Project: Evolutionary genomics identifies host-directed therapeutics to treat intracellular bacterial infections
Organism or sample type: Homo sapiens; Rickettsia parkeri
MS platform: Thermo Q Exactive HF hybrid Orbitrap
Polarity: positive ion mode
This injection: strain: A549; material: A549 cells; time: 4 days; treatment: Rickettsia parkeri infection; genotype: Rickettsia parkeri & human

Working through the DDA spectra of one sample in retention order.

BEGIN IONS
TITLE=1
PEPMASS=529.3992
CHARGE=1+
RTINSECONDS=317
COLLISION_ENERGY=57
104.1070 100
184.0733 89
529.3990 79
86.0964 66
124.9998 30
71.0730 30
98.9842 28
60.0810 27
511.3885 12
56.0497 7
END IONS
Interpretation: Formula only (level 4): ion C32H53N2O4+; adduct uncertain.

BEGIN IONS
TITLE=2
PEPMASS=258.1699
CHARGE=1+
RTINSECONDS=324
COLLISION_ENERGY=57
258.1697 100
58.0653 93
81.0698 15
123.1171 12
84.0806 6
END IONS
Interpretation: Ion formula C13H24NO4+; adduct and structure open.

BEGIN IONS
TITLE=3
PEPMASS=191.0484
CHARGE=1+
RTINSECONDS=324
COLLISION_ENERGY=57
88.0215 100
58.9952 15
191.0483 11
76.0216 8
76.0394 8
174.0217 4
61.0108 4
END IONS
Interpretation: C6H11N2O3S+; most likely C6H10N2O3S as [M+H]+. No structure assigned.
Candidates for C6H10N2O3S [M+H]+, with the chance of each: 2-[[(4R)-1,3-thiazolidine-4-carbonyl]amino]acetic acid, O=C(O)CNC(=O)C1CSCN1 (in silico), p=19%; other, p=81%

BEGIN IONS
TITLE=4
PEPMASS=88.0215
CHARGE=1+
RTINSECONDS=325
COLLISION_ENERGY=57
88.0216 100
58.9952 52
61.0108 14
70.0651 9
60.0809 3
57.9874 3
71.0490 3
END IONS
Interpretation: Ion formula C3H6NS+; adduct and structure open. May be an in-source fragment.

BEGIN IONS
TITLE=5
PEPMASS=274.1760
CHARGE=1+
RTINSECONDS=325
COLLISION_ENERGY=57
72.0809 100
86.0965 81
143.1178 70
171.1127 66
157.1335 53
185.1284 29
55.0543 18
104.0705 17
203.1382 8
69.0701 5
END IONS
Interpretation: C12H24N3O4+; most likely C12H23N3O4 as [M+H]+. No structure assigned.

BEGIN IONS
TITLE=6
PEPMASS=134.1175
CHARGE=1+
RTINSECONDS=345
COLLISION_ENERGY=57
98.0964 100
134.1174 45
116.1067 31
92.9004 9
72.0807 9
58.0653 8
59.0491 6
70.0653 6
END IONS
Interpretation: Neutral formula C6H15NO2 ([M+H]+); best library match Diisopropanolamine, SMILES CC(O)CNCC(C)O.

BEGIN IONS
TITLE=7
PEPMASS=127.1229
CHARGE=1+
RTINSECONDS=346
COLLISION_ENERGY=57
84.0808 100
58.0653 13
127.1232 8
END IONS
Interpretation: C7H15N2+; most likely C7H14N2 as [M+H]+. No structure assigned.

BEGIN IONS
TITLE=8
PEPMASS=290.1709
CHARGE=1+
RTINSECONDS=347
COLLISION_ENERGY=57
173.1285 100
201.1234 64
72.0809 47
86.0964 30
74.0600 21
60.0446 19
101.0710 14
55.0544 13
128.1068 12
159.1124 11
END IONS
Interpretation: C12H24N3O5+; most likely C12H23N3O5 as [M+H]+. No structure assigned.
Candidates for C12H23N3O5 [M+H]+, with the chance of each: Ser-Ile-Ala, CCC(C)C(NC(=O)C(N)CO)C(=O)NC(C)C(=O)O, p=7%; Leu-Ser-Ala, CC(C)CC(N)C(=O)NC(CO)C(=O)NC(C)C(=O)O, p=5%; Ser-Leu-Ala, CC(C)CC(NC(=O)C(N)CO)C(=O)NC(C)C(=O)O, p=5%; other, p=83%

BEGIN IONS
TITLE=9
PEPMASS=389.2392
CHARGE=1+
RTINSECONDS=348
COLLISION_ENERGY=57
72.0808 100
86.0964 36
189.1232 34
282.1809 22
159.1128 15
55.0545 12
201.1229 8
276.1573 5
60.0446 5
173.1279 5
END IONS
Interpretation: C17H33N4O6+; most likely C17H32N4O6 as [M+H]+. No structure assigned.
Candidates for C17H32N4O6 [M+H]+, with the chance of each: CC(C)CC(N)C(=O)NC(CO)C(=O)NC(C(=O)NC(C)C(=O)O)C(C)C (in silico), p=13%; other, p=87%

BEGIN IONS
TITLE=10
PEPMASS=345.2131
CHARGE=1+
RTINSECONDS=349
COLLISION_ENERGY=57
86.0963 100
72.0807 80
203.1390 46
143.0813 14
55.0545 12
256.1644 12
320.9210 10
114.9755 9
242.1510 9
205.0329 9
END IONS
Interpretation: C15H29N4O5+; most likely C15H28N4O5 as [M+H]+. No structure assigned.
Candidates for C15H28N4O5 [M+H]+, with the chance of each: CC(C)CC(NC(=O)C(C)NC(=O)C(C)N)C(=O)NC(C)C(=O)O (in silico), p=13%; CCC(C)C(NC(=O)C(C)NC(=O)C(C)N)C(=O)NC(C)C(=O)O (in silico), p=7%; other, p=80%

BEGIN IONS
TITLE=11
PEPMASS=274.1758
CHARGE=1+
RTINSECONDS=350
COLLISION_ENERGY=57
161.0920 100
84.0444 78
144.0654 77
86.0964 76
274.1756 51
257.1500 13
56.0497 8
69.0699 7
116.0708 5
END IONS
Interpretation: C12H24N3O4+; most likely C12H23N3O4 as [M+H]+. No structure assigned.
Candidates for C12H23N3O4 [M+H]+, with the chance of each: COC(=O)C(CCC(N)=O)NC(=O)C(N)CC(C)C (in silico), p=13%; CCC(C)C(N)C(=O)NC(CCC(N)=O)C(=O)OC (in silico), p=5%; other, p=82%

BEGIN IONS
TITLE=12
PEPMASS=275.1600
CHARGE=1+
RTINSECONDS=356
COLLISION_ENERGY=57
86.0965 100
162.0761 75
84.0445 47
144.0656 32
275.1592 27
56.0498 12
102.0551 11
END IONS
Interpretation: C12H23N2O5+; most likely C12H22N2O5 as [M+H]+. No structure assigned.
Candidates for C12H22N2O5 [M+H]+, with the chance of each: COC(=O)C(CCC(=O)O)NC(=O)C(N)CC(C)C (in silico), p=11%; other, p=89%

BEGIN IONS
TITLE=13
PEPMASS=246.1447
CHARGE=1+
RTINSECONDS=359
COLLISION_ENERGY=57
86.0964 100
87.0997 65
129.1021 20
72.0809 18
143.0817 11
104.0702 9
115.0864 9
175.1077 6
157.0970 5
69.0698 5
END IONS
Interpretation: Ion formula C10H20N3O4+; adduct and structure open.

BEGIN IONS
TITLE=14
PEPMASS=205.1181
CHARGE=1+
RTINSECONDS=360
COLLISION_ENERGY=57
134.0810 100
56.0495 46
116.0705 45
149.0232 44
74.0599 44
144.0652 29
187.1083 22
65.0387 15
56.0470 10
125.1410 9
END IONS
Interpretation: C8H17N2O4+; most likely C8H16N2O4 as [M+H]+. No structure assigned.
Candidates for C8H16N2O4 [M+H]+, with the chance of each: methyl 2-(2-aminopropanoylamino)-3-hydroxybutanoate, COC(=O)C(NC(=O)C(C)N)C(C)O, p=50%; other, p=50%

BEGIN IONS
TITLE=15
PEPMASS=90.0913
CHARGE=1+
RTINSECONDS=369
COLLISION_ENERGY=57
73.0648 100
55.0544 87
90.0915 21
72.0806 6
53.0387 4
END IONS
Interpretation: Ion formula C4H12NO+; adduct and structure open.
Candidates for C4H11NO [M+H]+, with the chance of each: 4-Amino-1-butanol, NCCCCO, p=12%; other, p=88%

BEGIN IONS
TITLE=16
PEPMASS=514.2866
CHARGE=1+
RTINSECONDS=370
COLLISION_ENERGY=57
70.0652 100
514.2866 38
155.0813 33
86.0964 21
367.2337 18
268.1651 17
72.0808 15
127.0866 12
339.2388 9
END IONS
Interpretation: C23H40N5O8+; most likely C23H39N5O8 as [M+H]+. No structure assigned.

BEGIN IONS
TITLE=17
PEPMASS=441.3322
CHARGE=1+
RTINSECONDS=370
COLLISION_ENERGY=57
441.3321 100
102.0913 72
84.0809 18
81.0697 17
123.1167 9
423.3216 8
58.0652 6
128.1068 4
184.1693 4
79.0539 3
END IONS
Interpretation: C24H45N2O5+; most likely C24H44N2O5 as [M+H]+. No structure assigned.
Candidates for C24H44N2O5 [M+H]+, with the chance of each: CC1(C)CC(OC(=O)CCC(=O)OC2CC(C)(C)N(CCO)C(C)(C)C2)CC(C)(C)N1 (in silico), p=16%; other, p=84%

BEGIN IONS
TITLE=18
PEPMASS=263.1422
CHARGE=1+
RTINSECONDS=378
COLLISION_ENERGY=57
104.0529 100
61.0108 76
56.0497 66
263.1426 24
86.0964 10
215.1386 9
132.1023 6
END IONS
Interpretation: C11H23N2O3S+; most likely C11H22N2O3S as [M+H]+. No structure assigned.
Candidates for C11H22N2O3S [M+H]+, with the chance of each: methionylisoleucine, CCC(C)C(NC(=O)C(N)CCSC)C(=O)O, p=42%; Met-Leu, CSCCC(N)C(=O)NC(CC(C)C)C(=O)O, p=17%; other, p=41%

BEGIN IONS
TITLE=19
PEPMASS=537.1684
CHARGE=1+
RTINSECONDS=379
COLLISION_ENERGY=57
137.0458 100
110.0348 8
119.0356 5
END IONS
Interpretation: Ion formula C20H25N8O10+; adduct and structure open.
Candidates for C10H12N4O5 [2M+H]+, with the chance of each: Inosine, O=c1nc[nH]c2c1ncn2C1OC(CO)C(O)C1O, p=30%; other, p=70%

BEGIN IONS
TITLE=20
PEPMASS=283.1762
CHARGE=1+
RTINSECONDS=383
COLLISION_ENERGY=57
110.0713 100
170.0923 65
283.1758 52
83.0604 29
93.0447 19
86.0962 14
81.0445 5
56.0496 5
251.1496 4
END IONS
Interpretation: C13H23N4O3+; most likely C13H22N4O3 as [M+H]+. No structure assigned.
Candidates for C13H22N4O3 [M+H]+, with the chance of each: COC(=O)C(Cc1cnc[nH]1)NC(=O)C(N)CC(C)C (in silico), p=19%; other, p=81%

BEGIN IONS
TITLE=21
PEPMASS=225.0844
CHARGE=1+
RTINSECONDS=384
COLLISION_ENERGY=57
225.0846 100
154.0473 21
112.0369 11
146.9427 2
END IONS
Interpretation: C8H14N2NaO4+; most likely C8H14N2O4 as [M+Na]+. No structure assigned.
Candidates for C8H14N2O4 [M+Na]+, with the chance of each: Hydroxyprolyl-Alanine, CC(NC(=O)C1CC(O)CN1)C(=O)O, p=13%; 2-[[(2S)-2-acetamidopropanoyl]amino]propanoic acid, CC(=O)NC(C)C(=O)NC(C)C(=O)O, p=12%; other, p=75%

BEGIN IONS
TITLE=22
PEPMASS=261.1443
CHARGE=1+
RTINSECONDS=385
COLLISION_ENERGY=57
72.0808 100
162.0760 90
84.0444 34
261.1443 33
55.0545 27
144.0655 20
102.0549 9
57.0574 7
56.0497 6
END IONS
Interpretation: C11H21N2O5+; most likely C11H20N2O5 as [M+H]+. No structure assigned. Class: Carboxylic acids and derivatives.

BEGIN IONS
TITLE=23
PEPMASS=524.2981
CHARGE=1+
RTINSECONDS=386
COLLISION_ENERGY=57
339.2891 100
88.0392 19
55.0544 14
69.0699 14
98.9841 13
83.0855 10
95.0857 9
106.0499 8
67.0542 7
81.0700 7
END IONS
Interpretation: Tentative: LPS 18:1 (C24H46NO9P, [M+H]+).

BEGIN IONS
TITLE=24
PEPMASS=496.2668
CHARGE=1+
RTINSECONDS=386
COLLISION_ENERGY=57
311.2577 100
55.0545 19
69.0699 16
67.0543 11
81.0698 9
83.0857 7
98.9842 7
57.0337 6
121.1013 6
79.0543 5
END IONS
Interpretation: Ion formula C22H43NO9P+; adduct and structure open.

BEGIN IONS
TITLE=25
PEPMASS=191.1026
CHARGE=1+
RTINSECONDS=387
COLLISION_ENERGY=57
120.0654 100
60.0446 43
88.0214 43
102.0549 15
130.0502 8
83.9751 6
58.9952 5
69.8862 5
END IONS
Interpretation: C7H15N2O4+; most likely C7H14N2O4 as [M+H]+. No structure assigned.
Candidates for C7H14N2O4 [M+H]+, with the chance of each: COC(=O)C(CO)NC(=O)C(C)N (in silico), p=11%; other, p=89%

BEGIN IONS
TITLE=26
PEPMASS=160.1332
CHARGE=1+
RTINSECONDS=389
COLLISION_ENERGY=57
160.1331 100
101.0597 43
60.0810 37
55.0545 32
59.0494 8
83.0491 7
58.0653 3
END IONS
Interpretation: Ion formula C8H18NO2+; adduct and structure open.

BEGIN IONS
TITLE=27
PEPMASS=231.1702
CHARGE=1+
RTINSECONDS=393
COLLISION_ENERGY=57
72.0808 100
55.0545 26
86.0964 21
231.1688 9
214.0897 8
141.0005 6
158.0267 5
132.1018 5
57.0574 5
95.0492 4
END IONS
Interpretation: Ion formula C11H23N2O3+; adduct and structure open. Class: Carboxylic acids and derivatives.

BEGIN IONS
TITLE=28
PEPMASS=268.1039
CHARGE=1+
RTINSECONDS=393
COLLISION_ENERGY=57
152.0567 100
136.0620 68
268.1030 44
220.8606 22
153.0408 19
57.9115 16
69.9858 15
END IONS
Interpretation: C10H14N5O4+; most likely C10H13N5O4 as [M+H]+. No structure assigned.
Candidates for C10H13N5O4 [M+H]+, with the chance of each: 2'-Deoxyguanosine, N=c1nc(O)c2ncn(C3CC(O)C(CO)O3)c2[nH]1, p=9%; Nc1nc(=O)c2ncn(C3OC(CO)CC3O)c2[nH]1, p=4%; other, p=87%

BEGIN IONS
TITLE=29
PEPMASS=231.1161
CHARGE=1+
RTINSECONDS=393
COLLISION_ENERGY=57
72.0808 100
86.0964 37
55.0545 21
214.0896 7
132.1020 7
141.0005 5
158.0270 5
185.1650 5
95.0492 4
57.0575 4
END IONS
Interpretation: Ion formula C10H19N2O2S+; adduct and structure open.

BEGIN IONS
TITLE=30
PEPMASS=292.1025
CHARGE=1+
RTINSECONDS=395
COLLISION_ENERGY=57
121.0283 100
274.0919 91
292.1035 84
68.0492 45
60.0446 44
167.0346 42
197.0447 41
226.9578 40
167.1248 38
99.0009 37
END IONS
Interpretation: Ion formula C11H18NO8+; adduct and structure open.

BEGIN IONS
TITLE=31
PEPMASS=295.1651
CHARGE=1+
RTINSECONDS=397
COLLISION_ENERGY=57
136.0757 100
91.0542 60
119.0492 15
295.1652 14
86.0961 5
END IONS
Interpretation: [M+H]+ of C15H22N2O4: H-Tyr-Leu-OH, CC(C)CC(NC(=O)C(N)Cc1ccc(O)cc1)C(=O)O, or an isomer much like it.
Candidates for C15H22N2O4 [M+H]+, with the chance of each: H-Tyr-Leu-OH, CC(C)CC(NC(=O)C(N)Cc1ccc(O)cc1)C(=O)O, p=40%; H-Tyr-Ile-OH, CCC(C)C(NC(=O)C(N)Cc1ccc(O)cc1)C(=O)O, p=9%; other, p=51%

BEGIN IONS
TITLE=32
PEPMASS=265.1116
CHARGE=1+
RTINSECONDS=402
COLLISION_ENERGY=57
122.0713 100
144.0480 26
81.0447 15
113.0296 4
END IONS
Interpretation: Putatively Thiamine (C12H17N4OS, [M]+): Cc1ncc(C[n+]2csc(CCO)c2C)c(=N)[nH]1

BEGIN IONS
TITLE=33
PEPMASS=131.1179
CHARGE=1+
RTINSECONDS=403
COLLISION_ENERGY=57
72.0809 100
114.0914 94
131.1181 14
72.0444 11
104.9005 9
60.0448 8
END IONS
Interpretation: N-acetylputrescine, CC(=O)NCCCCN; C6H14N2O, [M+H]+. No standard was run.
Candidates for C6H14N2O [M+H]+, with the chance of each: N-acetylputrescine, CC(=O)NCCCCN, p=100%; other, p=0%

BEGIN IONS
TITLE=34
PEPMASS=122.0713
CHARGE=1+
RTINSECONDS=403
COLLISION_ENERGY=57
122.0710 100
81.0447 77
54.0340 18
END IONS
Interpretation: Ion formula C6H8N3+; adduct and structure open.

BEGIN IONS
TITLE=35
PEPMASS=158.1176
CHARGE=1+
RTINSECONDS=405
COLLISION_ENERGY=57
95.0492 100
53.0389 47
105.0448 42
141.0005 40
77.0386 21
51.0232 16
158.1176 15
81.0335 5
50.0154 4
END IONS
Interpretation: Ion formula C8H16NO2+; adduct and structure open.

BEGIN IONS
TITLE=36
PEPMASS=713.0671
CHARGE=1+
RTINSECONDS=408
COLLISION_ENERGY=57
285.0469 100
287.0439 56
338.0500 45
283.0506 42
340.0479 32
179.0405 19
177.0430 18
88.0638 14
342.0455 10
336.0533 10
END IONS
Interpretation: No annotation.

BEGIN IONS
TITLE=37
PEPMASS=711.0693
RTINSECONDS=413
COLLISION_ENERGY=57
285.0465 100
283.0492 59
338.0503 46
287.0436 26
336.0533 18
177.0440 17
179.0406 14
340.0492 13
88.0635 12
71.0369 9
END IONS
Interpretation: Unassigned.

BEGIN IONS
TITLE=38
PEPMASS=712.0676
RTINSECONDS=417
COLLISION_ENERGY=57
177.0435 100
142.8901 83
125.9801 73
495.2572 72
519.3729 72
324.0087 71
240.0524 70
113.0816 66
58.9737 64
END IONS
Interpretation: No annotation.
